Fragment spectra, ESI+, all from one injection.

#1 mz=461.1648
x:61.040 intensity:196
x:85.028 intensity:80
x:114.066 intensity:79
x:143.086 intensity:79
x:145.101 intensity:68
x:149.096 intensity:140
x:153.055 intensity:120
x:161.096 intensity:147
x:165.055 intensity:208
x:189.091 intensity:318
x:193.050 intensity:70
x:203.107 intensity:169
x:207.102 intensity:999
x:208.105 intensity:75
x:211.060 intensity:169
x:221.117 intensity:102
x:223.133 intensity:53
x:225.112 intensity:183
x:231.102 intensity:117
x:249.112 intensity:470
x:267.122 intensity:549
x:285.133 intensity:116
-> Likely formula C20H28O12 ([M+H]+, ion C20H29O12+). (p = 0.94). It comes off at 3.2 min.
Assigned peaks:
  85.028 C4H5O2+
  143.086 C11H11+
  145.101 C11H13+
  149.096 C10H13O+
  153.055 C8H9O3+
  161.096 C11H13O+
  165.055 C9H9O3+
  189.091 C12H13O2+
  193.050 C10H9O4+
  203.107 C13H15O2+
  207.102 C12H15O3+
  211.060 C10H11O5+
  221.117 C13H17O3+
  223.133 C13H19O3+
  225.112 C12H17O4+
  231.102 C14H15O3+
  249.112 C14H17O4+
  267.122 C14H19O5+
  285.133 C14H21O6+

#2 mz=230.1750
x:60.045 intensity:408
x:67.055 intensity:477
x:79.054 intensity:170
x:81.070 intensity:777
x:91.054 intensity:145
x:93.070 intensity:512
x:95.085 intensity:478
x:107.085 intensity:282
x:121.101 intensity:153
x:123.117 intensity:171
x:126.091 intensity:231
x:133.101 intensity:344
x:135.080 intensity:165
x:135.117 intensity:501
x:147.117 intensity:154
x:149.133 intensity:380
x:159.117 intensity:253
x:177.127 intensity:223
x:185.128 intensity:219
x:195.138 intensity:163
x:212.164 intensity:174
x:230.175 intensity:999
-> The ion is C12H24NO3+. (p = 1.00). It comes off at 2.8 min.
Assigned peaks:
  67.055 C5H7+
  79.054 C6H7+
  81.070 C6H9+
  91.054 C7H7+
  93.070 C7H9+
  95.085 C7H11+
  107.085 C8H11+
  121.101 C9H13+
  123.117 C9H15+
  133.101 C10H13+ (C2H11NO3 lost)
  135.080 C9H11O+ (C3H13NO2 lost)
  135.117 C10H15+ (C2H9NO3 lost)
  147.117 C11H15+ (CH9NO3 lost)
  149.133 C11H17+ (CH7NO3 lost)
  159.117 C12H15+ (H9NO3 lost)
  177.127 C12H17O+ (2 H2O + NH3 lost)
  195.138 C12H19O2+ (H2O + NH3 lost)
  212.164 C12H22NO2+ (H2O lost)
  230.175 precursor

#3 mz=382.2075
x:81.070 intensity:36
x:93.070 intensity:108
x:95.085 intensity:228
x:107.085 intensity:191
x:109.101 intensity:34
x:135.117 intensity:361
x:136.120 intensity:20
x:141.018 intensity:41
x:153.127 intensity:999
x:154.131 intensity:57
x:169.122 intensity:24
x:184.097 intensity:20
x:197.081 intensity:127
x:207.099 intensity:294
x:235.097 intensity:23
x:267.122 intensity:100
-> Likely formula C16H28O9 ([M+NH4]+, ion C16H32NO9+). (p = 0.93). It comes off at 2.8 min.
Assigned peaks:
  93.070 C7H9+
  95.085 C7H11+
  107.085 C8H11+
  135.117 C10H15+
  141.018 C6H5O4+
  153.127 C10H17O+
  197.081 C10H13O4+
  267.122 C14H19O5+

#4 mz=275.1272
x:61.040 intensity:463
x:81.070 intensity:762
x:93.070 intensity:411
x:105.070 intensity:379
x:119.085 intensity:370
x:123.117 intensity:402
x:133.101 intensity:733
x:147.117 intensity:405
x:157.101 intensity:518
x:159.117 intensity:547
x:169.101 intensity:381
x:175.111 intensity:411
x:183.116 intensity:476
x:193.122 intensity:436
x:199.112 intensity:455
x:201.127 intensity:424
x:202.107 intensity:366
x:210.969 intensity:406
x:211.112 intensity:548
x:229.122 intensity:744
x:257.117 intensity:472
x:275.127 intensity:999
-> The ion is C16H19O4+. (p = 0.99). It comes off at 2.9 min.
Assigned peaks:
  81.070 C6H9+
  93.070 C7H9+
  105.070 C8H9+
  119.085 C9H11+
  123.117 C9H15+
  133.101 C10H13+
  147.117 C11H15+
  157.101 C12H13+
  159.117 C12H15+
  169.101 C13H13+
  175.111 C12H15O+
  183.116 C14H15+ (C2H4O4 lost)
  193.122 C12H17O2+ (C4H2O2 lost)
  199.112 C14H15O+ (C2H4O3 lost)
  201.127 C14H17O+ (C2H2O3 lost)
  211.112 C15H15O+ (CH2O2 + H2O lost)
  229.122 C15H17O2+ (CH2O2 lost)
  257.117 C16H17O3+ (H2O lost)
  275.127 precursor

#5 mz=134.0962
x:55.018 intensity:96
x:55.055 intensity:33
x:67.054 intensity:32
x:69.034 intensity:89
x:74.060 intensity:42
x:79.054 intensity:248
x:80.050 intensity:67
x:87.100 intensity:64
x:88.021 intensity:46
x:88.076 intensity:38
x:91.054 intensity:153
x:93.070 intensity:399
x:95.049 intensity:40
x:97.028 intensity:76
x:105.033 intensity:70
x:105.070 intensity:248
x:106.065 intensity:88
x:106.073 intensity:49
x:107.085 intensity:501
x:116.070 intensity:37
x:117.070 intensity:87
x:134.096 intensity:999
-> The ion is C9H12N+. (p = 0.99). It comes off at 3.0 min.
Assigned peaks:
  55.055 C4H7+ (C5H5N lost)
  67.054 C5H7+ (C4H5N lost)
  79.054 C6H7+ (C3H5N lost)
  80.050 C5H6N+ (C4H6 lost)
  91.054 C7H7+ (C2H5N lost)
  93.070 C7H9+ (C2H3N lost)
  105.070 C8H9+ (CH3N lost)
  106.065 C7H8N+ (C2H4 lost)
  107.085 C8H11+ (HCN lost)
  117.070 C9H9+ (NH3 lost)
  134.096 precursor

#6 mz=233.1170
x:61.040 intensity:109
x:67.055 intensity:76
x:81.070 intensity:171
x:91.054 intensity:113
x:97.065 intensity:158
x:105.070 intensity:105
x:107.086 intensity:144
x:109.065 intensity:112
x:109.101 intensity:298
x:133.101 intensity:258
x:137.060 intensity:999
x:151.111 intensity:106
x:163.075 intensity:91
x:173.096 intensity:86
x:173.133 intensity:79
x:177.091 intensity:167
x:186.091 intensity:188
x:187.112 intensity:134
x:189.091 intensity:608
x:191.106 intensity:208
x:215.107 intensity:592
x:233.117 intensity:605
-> The ion is C14H17O3+. (p = 1.00). It comes off at 3.2 min.
Assigned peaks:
  67.055 C5H7+
  81.070 C6H9+
  91.054 C7H7+
  97.065 C6H9O+
  105.070 C8H9+
  107.086 C8H11+
  109.065 C7H9O+
  109.101 C8H13+
  133.101 C10H13+
  137.060 C8H9O2+ (C6H8O lost)
  151.111 C10H15O+ (C4H2O2 lost)
  163.075 C10H11O2+ (C4H6O lost)
  173.096 C12H13O+ (C2H4O2 lost)
  177.091 C11H13O2+ (C3H4O lost)
  187.112 C13H15O+ (CH2O2 lost)
  189.091 C12H13O2+ (C2H4O lost)
  191.106 C12H15O2+ (C2H2O lost)
  215.107 C14H15O2+ (H2O lost)
  233.117 precursor

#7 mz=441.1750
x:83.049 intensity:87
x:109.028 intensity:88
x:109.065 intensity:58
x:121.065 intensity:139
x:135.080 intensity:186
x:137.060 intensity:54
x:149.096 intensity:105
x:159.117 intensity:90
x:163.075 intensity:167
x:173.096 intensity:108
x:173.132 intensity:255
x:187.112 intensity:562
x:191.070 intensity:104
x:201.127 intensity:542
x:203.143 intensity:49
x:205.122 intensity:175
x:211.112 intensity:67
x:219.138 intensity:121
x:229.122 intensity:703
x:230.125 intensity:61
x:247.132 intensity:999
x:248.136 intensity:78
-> Likely formula C21H28O10 ([M+H]+, ion C21H29O10+). (p = 0.98). It comes off at 3.0 min.
Assigned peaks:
  83.049 C5H7O+
  109.028 C6H5O2+
  109.065 C7H9O+
  121.065 C8H9O+
  135.080 C9H11O+
  137.060 C8H9O2+
  149.096 C10H13O+
  159.117 C12H15+
  163.075 C10H11O2+
  173.096 C12H13O+
  173.132 C13H17+
  187.112 C13H15O+
  191.070 C11H11O3+
  201.127 C14H17O+
  203.143 C14H19O+
  205.122 C13H17O2+
  211.112 C15H15O+
  219.138 C14H19O2+
  229.122 C15H17O2+
  247.132 C15H19O3+

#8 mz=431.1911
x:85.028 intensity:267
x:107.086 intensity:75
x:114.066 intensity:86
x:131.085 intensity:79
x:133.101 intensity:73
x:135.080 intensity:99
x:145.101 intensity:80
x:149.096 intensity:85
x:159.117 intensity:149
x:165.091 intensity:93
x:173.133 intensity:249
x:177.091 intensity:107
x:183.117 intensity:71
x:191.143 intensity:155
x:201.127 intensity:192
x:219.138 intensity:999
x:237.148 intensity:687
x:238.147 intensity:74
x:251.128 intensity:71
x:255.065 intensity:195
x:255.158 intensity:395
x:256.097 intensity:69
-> Likely formula C20H30O10 ([M+H]+, ion C20H31O10+). (p = 0.96). It comes off at 2.8 min.
Assigned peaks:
  85.028 C4H5O2+
  107.086 C8H11+
  131.085 C10H11+
  133.101 C10H13+
  135.080 C9H11O+
  145.101 C11H13+
  149.096 C10H13O+
  159.117 C12H15+
  165.091 C10H13O2+
  173.133 C13H17+
  177.091 C11H13O2+
  183.117 C14H15+
  191.143 C13H19O+
  201.127 C14H17O+
  219.138 C14H19O2+
  237.148 C14H21O3+
  251.128 C14H19O4+
  255.158 C14H23O4+

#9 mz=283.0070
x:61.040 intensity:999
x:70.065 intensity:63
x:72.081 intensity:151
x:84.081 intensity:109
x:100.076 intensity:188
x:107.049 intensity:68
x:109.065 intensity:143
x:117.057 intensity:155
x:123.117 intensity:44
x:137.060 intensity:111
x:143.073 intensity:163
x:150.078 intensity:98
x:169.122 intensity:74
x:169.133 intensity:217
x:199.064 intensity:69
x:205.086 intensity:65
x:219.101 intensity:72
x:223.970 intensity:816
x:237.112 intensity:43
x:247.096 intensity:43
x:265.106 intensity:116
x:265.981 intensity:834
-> Likely formula C11H11BrN2O2 ([M+H]+, ion C11H12BrN2O2+). (p = 0.95). It comes off at 2.7 min.
Structure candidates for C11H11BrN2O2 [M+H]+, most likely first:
  5-Bromo-tryptophan, NC(Cc1c[nH]c2ccc(Br)cc12)C(=O)O 26%
  2-amino-3-(6-bromo-1H-indol-3-yl)propanoic acid, NC(Cc1c[nH]c2cc(Br)ccc12)C(=O)O 5%
  something else 69%
Assigned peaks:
  70.065 C4H8N+
  84.081 C5H10N+
  100.076 C5H10NO+
  107.049 C7H7O+
  109.065 C7H9O+
  117.057 C8H7N+•
  137.060 C8H9O2+
  143.073 C10H9N+•
  223.970 C9H7BrNO+ (C2H5NO lost)
  265.981 C11H9BrNO2+ (NH3 lost)

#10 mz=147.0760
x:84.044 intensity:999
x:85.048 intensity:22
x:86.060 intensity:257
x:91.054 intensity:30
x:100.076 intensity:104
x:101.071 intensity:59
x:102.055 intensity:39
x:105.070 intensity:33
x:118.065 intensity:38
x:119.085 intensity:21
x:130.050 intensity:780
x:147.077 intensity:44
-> The ion is C5H11N2O3+. (p = 1.00). It comes off at 3.1 min.
Assigned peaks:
  84.044 C4H6NO+ (CH5NO2 lost)
  86.060 C4H8NO+ (CH3NO2 lost)
  101.071 C4H9N2O+ (CH2O2 lost)
  130.050 C5H8NO3+ (NH3 lost)
  147.077 precursor

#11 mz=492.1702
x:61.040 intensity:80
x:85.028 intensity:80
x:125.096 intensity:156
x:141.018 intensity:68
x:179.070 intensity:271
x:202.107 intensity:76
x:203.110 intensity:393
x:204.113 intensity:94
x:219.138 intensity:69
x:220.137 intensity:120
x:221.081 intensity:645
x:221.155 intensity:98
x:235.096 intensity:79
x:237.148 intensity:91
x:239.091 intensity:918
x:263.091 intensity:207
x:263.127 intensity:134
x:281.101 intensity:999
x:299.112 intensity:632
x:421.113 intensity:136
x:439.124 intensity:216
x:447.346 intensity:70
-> Likely formula C20H26O13 ([M+NH4]+, ion C20H30NO13+). (p = 0.98). It comes off at 3.3 min.
Assigned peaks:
  85.028 C4H5O2+
  125.096 C8H13O+
  141.018 C6H5O4+
  179.070 C10H11O3+
  202.107 C9H16NO4+
  219.138 C14H19O2+
  221.081 C12H13O4+
  235.096 C13H15O4+
  237.148 C14H21O3+
  239.091 C12H15O5+
  263.091 C14H15O5+
  263.127 C15H19O4+
  281.101 C14H17O6+
  299.112 C14H19O7+
  421.113 C20H21O10+ (H9NO3 lost)
  439.124 C20H23O11+ (2 H2O + NH3 lost)

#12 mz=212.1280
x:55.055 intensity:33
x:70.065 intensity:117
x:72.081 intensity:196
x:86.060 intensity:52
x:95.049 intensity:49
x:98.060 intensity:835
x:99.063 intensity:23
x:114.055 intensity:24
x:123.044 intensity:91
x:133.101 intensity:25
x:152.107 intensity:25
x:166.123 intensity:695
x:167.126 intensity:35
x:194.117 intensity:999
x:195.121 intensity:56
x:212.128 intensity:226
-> Likely formula C11H17NO3 ([M+H]+, ion C11H18NO3+). (p = 0.97). It comes off at 2.7 min.
Assigned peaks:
  70.065 C4H8N+
  72.081 C4H10N+
  86.060 C4H8NO+
  95.049 C6H7O+
  98.060 C5H8NO+
  123.044 C7H7O2+ (C4H11NO lost)
  166.123 C10H16NO+ (CH2O2 lost)
  194.117 C11H16NO2+ (H2O lost)
  212.128 precursor

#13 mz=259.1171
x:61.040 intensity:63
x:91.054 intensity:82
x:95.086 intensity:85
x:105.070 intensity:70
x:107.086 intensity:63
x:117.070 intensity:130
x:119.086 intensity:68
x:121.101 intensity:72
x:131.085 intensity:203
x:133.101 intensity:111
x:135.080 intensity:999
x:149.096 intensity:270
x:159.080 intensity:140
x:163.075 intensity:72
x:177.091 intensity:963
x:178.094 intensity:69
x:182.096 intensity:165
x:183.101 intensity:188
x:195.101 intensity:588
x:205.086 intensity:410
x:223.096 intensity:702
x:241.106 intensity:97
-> Likely formula C12H18O6 ([M+H]+, ion C12H19O6+). (p = 0.97). It comes off at 3.3 min.
Assigned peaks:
  91.054 C7H7+
  95.086 C7H11+
  105.070 C8H9+
  107.086 C8H11+
  117.070 C9H9+
  119.086 C9H11+
  121.101 C9H13+
  131.085 C10H11+
  133.101 C10H13+
  135.080 C9H11O+
  149.096 C10H13O+
  159.080 C11H11O+
  163.075 C10H11O2+ (C2H8O4 lost)
  177.091 C11H13O2+ (CH6O4 lost)
  183.101 C10H15O3+ (C2H4O3 lost)
  195.101 C11H15O3+ (CH2O2 + H2O lost)
  205.086 C12H13O3+ (3 H2O lost)
  223.096 C12H15O4+ (2 H2O lost)
  241.106 C12H17O5+ (H2O lost)

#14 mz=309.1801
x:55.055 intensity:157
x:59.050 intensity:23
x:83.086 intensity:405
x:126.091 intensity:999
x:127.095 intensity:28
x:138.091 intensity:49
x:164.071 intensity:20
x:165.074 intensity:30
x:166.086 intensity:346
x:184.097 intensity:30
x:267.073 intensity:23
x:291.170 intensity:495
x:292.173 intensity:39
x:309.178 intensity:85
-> C16H25N2O4+ fits the precursor and fragments; [M+H]+ of C16H24N2O4. Structure not assigned. It comes off at 3.1 min.
Assigned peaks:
  55.055 C4H7+
  83.086 C6H11+
  126.091 C7H12NO+
  138.091 C8H12NO+
  166.086 C9H12NO2+
  291.170 C16H23N2O3+ (H2O lost)
  309.178 precursor

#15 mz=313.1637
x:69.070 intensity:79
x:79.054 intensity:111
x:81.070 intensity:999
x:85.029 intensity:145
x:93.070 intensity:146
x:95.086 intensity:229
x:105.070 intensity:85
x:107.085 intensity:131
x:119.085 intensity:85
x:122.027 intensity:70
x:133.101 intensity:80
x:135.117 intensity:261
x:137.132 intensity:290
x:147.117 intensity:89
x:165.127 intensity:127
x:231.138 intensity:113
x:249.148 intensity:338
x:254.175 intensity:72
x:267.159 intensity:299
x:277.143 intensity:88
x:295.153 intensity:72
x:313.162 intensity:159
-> The ion is C16H25O6+. (p = 1.00). It comes off at 3.1 min.
Assigned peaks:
  69.070 C5H9+
  79.054 C6H7+
  81.070 C6H9+
  85.029 C4H5O2+
  93.070 C7H9+
  95.086 C7H11+
  105.070 C8H9+
  107.085 C8H11+
  119.085 C9H11+
  133.101 C10H13+
  135.117 C10H15+
  137.132 C10H17+
  147.117 C11H15+
  165.127 C11H17O+
  231.138 C15H19O2+ (CH6O4 lost)
  249.148 C15H21O3+ (CH2O2 + H2O lost)
  267.159 C15H23O4+ (CH2O2 lost)
  277.143 C16H21O4+ (2 H2O lost)
  295.153 C16H23O5+ (H2O lost)
  313.162 precursor

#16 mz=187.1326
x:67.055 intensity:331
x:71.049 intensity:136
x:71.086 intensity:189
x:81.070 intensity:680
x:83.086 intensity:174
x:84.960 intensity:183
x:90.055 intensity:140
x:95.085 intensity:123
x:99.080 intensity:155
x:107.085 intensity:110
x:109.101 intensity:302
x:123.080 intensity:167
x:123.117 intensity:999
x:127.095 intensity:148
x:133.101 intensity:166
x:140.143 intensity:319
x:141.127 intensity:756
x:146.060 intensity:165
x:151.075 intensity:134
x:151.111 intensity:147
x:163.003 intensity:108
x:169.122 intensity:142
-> Likely formula C10H18O3 ([M+H]+, ion C10H19O3+). (p = 0.91). It comes off at 2.9 min.
Assigned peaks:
  67.055 C5H7+
  71.049 C4H7O+
  71.086 C5H11+
  81.070 C6H9+
  83.086 C6H11+
  95.085 C7H11+ (C3H8O3 lost)
  99.080 C6H11O+ (C4H8O2 lost)
  107.085 C8H11+ (C2H8O3 lost)
  109.101 C8H13+ (C2H6O3 lost)
  123.080 C8H11O+ (C2H8O2 lost)
  123.117 C9H15+ (CH2O2 + H2O lost)
  133.101 C10H13+ (3 H2O lost)
  141.127 C9H17O+ (CH2O2 lost)
  151.111 C10H15O+ (2 H2O lost)
  169.122 C10H17O2+ (H2O lost)

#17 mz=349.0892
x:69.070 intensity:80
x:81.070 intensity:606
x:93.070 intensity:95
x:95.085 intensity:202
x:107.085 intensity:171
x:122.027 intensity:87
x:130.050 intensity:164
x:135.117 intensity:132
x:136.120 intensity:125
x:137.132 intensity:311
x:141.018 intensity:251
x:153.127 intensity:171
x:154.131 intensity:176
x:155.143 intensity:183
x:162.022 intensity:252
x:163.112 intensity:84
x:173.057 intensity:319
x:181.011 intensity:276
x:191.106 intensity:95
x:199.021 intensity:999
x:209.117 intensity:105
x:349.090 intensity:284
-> Likely formula C15H18O8 ([M+Na]+, ion C15H18NaO8+). (p = 0.95). It comes off at 3.0 min.
Assigned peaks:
  69.070 C5H9+
  81.070 C6H9+
  93.070 C7H9+
  95.085 C7H11+
  107.085 C8H11+
  135.117 C10H15+
  141.018 C6H5O4+
  163.112 C11H15O+
  173.057 C9H10NaO2+
  181.011 C6H6NaO5+
  191.106 C12H15O2+
  199.021 C6H8NaO6+
  209.117 C12H17O3+
  349.090 precursor

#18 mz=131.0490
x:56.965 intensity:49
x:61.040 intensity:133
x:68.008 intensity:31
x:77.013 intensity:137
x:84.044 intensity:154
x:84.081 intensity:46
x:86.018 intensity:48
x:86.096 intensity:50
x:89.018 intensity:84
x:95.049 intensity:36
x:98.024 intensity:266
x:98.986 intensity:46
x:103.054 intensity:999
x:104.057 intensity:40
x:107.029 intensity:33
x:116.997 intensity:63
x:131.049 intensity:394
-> The ion is C9H7O+. (p = 0.94). It comes off at 3.0 min.
Structure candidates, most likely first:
  Indenone, O=C1C=Cc2ccccc21 as [M+H]+ 5%
  Cinnamic acid, O=C(O)C=Cc1ccccc1 as [M+H-H2O]+ 5%
  something else 90%
Assigned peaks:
  103.054 C8H7+ (CO lost)
  131.049 precursor

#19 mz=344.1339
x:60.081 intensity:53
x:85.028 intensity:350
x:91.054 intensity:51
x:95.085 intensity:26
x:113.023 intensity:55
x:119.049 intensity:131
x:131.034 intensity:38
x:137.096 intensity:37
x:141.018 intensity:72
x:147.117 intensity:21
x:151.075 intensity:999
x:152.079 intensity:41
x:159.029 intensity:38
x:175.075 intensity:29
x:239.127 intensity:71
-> Likely formula C15H18O8 ([M+NH4]+, ion C15H22NO8+). (p = 0.97). It comes off at 3.0 min.
Structure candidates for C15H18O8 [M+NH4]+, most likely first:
  4-vinylguaiacol glucuronide, C=Cc1ccc(OC2OC(C(=O)O)C(O)C(O)C2O)c(OC)c1 32%
  something else 68%
Assigned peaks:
  85.028 C4H5O2+
  91.054 C7H7+
  113.023 C5H5O3+
  119.049 C8H7O+
  141.018 C6H5O4+
  151.075 C9H11O2+
  239.127 C13H19O4+

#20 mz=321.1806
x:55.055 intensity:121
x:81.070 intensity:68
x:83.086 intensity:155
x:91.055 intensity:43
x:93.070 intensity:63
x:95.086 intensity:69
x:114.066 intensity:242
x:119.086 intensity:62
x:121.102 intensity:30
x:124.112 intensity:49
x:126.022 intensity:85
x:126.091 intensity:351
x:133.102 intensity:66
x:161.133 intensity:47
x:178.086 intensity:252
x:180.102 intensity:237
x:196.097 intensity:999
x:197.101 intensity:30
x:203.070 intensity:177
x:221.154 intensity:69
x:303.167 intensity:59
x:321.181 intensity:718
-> Best ion formula, uncertain: C17H25N2O4+. (p = 0.77). It comes off at 3.2 min.
Assigned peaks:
  55.055 C4H7+
  81.070 C6H9+
  83.086 C6H11+
  91.055 C7H7+
  93.070 C7H9+
  95.086 C7H11+
  119.086 C9H11+
  124.112 C8H14N+
  126.091 C7H12NO+
  133.102 C10H13+
  161.133 C12H17+
  178.086 C10H12NO2+
  180.102 C10H14NO2+
  196.097 C10H14NO3+
  203.070 C12H11O3+
  221.154 C14H21O2+
  321.181 precursor

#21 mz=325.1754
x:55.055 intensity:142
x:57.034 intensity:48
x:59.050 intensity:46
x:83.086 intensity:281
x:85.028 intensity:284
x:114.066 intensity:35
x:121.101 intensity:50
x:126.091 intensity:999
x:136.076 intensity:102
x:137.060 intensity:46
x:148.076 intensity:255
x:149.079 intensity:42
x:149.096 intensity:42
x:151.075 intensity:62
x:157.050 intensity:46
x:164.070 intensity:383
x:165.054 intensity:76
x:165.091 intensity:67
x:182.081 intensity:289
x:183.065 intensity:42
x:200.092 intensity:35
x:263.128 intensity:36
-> Best ion formula, uncertain: C16H25N2O5+. (p = 0.58). It comes off at 2.8 min.
Assigned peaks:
  55.055 C4H7+
  57.034 C3H5O+
  59.050 C3H7O+
  83.086 C6H11+
  85.028 C4H5O2+
  121.101 C9H13+
  126.091 C7H12NO+
  136.076 C8H10NO+
  137.060 C8H9O2+
  148.076 C9H10NO+
  149.096 C10H13O+
  151.075 C9H11O2+
  157.050 C7H9O4+
  164.070 C9H10NO2+
  165.054 C9H9O3+
  165.091 C10H13O2+
  182.081 C9H12NO3+
  183.065 C9H11O4+

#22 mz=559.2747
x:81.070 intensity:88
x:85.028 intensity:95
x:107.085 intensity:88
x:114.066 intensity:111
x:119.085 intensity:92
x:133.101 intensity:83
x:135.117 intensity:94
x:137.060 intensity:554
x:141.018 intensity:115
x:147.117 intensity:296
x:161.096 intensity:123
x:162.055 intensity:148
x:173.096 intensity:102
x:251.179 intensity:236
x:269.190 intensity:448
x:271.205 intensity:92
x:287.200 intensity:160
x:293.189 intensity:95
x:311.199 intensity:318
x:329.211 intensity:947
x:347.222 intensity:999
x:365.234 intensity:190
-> Likely formula C27H42O12 ([M+H]+, ion C27H43O12+). (p = 0.92). It comes off at 3.1 min.
Assigned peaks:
  81.070 C6H9+
  85.028 C4H5O2+
  107.085 C8H11+
  119.085 C9H11+
  133.101 C10H13+
  135.117 C10H15+
  137.060 C8H9O2+
  141.018 C6H5O4+
  147.117 C11H15+
  161.096 C11H13O+
  173.096 C12H13O+
  251.179 C19H23+
  269.190 C19H25O+
  271.205 C19H27O+
  287.200 C19H27O2+
  293.189 C21H25O+
  329.211 C21H29O3+
  347.222 C21H31O4+

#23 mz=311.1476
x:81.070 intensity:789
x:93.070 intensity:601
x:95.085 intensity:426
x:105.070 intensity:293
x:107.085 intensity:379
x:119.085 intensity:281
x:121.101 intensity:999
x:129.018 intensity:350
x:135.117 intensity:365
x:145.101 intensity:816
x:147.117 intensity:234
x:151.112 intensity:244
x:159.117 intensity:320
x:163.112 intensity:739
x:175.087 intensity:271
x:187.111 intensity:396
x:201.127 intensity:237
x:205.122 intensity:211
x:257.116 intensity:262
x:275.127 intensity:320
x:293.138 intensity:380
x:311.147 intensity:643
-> Likely formula C16H22O6 ([M+H]+, ion C16H23O6+). (p = 0.84). It comes off at 2.8 min.
Assigned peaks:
  81.070 C6H9+
  93.070 C7H9+
  95.085 C7H11+
  105.070 C8H9+
  107.085 C8H11+
  119.085 C9H11+
  121.101 C9H13+
  129.018 C5H5O4+
  135.117 C10H15+
  145.101 C11H13+
  147.117 C11H15+
  151.112 C10H15O+
  159.117 C12H15+
  163.112 C11H15O+
  187.111 C13H15O+
  201.127 C14H17O+
  205.122 C13H17O2+
  257.116 C16H17O3+ (3 H2O lost)
  275.127 C16H19O4+ (2 H2O lost)
  293.138 C16H21O5+ (H2O lost)
  311.147 precursor

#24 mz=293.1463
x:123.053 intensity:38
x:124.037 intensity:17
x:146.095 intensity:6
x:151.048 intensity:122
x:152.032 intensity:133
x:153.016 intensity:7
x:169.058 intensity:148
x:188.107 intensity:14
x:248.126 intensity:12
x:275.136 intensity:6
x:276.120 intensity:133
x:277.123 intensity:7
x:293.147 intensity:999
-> The ion is C13H22N2NaO4+. Class: Carboxylic acids and derivatives. (p = 1.00). It comes off at 3.1 min.
Assigned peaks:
  123.053 C4H8N2NaO+
  124.037 C4H7NNaO2+
  146.095 C10H12N+
  151.048 C5H8N2NaO2+
  152.032 C5H7NNaO3+
  153.016 C5H6NaO4+
  169.058 C5H10N2NaO3+
  188.107 C12H14NO+
  248.126 C12H19NNaO3+ (CH3NO lost)
  276.120 C13H19NNaO4+ (NH3 lost)
  293.147 precursor

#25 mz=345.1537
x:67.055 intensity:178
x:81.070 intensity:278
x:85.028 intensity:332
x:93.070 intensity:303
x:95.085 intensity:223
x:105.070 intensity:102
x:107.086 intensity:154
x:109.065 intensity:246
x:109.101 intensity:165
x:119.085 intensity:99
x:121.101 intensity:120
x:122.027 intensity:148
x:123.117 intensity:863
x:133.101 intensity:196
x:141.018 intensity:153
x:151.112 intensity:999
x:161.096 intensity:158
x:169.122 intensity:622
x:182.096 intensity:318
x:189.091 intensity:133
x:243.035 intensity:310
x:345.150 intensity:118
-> Likely formula C16H24O8 ([M+H]+, ion C16H25O8+). (p = 0.93). It comes off at 2.8 min.
Assigned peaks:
  67.055 C5H7+
  81.070 C6H9+
  85.028 C4H5O2+
  93.070 C7H9+
  95.085 C7H11+
  105.070 C8H9+
  107.086 C8H11+
  109.065 C7H9O+
  109.101 C8H13+
  119.085 C9H11+
  121.101 C9H13+
  123.117 C9H15+
  133.101 C10H13+
  141.018 C6H5O4+
  151.112 C10H15O+
  161.096 C11H13O+
  169.122 C10H17O2+
  189.091 C12H13O2+
  345.150 precursor

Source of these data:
Species: Homo sapiens
MS platform: Q Exactive
Study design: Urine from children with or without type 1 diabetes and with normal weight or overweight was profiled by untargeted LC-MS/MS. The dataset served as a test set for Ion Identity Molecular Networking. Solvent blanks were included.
Clinical group: type 1 diabetes, overweight
Method: C18 RP-UHPLC, positive mode, Q Exactive
Material: urine
Data set: IIN - Seed Urine Data
Repository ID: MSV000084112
